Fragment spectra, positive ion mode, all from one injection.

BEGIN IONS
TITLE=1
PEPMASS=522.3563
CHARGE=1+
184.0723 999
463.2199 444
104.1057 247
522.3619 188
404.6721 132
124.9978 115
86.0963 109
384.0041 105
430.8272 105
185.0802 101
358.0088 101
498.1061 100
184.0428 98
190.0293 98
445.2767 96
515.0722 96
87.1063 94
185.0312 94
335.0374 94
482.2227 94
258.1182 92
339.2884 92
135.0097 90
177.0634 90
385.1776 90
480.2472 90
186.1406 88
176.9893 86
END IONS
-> Level 3: LPC 18:1 | C26H52NO7P | [M+H]+. The chain is known only by its carbons and double bonds. Elutes at 414 s.
Peak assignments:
- 86.0963 C5H12N+
- 104.1057 C5H14NO+
- 184.0723 C5H15NO4P+
- 185.0802 C9H13O4+
- 339.2884 C21H39O3+

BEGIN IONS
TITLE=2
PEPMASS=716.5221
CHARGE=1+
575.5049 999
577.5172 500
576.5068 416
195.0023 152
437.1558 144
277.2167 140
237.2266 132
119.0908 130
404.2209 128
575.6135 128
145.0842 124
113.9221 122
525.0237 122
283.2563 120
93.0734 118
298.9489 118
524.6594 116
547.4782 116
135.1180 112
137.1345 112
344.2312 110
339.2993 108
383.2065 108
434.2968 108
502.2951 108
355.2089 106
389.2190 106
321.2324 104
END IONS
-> [M+H]+ of PE 34:2, C39H74NO8P (rule-based lipid annotation). Elutes at 435 s.
Peak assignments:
- 145.0842 C7H13O3+
- 277.2167 C18H29O2+
- 344.2312 C18H35NO3P+
- 404.2209 C19H35NO6P+
- 502.2951 C25H45NO7P+
- 575.5049 C37H67O4+
- 577.5172 C37H69O4+

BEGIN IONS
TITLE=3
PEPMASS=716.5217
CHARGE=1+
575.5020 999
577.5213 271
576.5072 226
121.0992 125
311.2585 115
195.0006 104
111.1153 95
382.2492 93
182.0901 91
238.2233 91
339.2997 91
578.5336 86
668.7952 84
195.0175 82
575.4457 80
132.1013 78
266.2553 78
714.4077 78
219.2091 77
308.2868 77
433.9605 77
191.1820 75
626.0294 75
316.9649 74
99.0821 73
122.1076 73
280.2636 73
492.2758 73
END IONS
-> phosphatidylethanolamine; PE 34:2; C39H74NO8P; [M+H]+. Elutes at 466 s.
Peak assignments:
- 111.1153 C8H15+
- 132.1013 C6H14NO2+
- 219.2091 C16H27+
- 280.2636 C18H34NO+
- 311.2585 C19H35O3+
- 575.5020 C37H67O4+
- 577.5213 C37H69O4+

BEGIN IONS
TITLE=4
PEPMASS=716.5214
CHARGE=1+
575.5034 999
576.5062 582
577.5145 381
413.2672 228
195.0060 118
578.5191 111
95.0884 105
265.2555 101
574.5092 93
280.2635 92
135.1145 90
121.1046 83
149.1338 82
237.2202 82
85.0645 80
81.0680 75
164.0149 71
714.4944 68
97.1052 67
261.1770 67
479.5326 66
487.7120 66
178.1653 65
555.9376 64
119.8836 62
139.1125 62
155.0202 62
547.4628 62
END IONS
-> phosphatidylethanolamine; PE 34:2; C39H74NO8P; [M+H]+. Sum composition; the individual chains are not resolved. Elutes at 593 s.
Peak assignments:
- 85.0645 C5H9O+
- 139.1125 C9H15O+
- 237.2202 C16H29O+
- 280.2635 C18H34NO+
- 575.5034 C37H67O4+
- 576.5062 C33H71NO4P+
- 577.5145 C37H69O4+

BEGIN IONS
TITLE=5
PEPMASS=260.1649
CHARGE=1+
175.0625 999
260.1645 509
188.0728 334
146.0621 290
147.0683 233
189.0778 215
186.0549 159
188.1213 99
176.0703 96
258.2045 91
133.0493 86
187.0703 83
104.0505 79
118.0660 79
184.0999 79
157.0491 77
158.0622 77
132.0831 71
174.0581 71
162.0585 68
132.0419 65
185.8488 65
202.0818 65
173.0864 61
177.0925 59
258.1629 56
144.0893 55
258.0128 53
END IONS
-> C16H22NO2+; most likely C16H21NO2 as [M+H]+. No structure assigned. Class: Quinolines and derivatives. (p = 0.98). Elutes at 676 s.
Possible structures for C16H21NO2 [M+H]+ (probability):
- 0.31 2-heptyl-3-hydroxy-4(1H)-Quinolone, CCCCCCCc1nc2ccccc2c(O)c1O
- 0.69 other
Peak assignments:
- 104.0505 C7H6N+
- 118.0660 C8H8N+
- 176.0703 C10H10NO2+ (loss of C6H12)

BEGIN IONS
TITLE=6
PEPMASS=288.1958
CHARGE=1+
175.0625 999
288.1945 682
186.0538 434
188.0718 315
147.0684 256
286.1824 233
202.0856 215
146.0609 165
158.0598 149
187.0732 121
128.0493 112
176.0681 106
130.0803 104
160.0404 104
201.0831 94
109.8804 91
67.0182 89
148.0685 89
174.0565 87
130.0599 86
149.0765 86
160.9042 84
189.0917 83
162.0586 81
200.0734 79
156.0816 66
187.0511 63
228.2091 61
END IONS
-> Ion formula C18H26NO2+; adduct and structure open. Class: Quinolines and derivatives. (p = 0.98). Elutes at 690 s.
Peak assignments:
- 67.0182 C4H3O+
- 128.0493 C9H6N+
- 158.0598 C10H8NO+
- 187.0732 C12H11O2+
- 189.0917 C12H13O2+ (loss of C6H13N)
- 202.0856 C12H12NO2+ (loss of C6H14)
- 288.1945 C18H26NO2+ precursor

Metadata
Study organism: Homo sapiens
MS platform: maXis
Preparation in this study: Isolates grown on Todd Hewitt agar plates, extracted and analyzed by LC-MS on a maXis qTOF.
Study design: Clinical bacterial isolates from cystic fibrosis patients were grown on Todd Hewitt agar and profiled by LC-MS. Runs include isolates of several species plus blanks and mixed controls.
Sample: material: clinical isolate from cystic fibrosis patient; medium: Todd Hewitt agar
Title: CF Strains Todd Hewitt Agar
Accession: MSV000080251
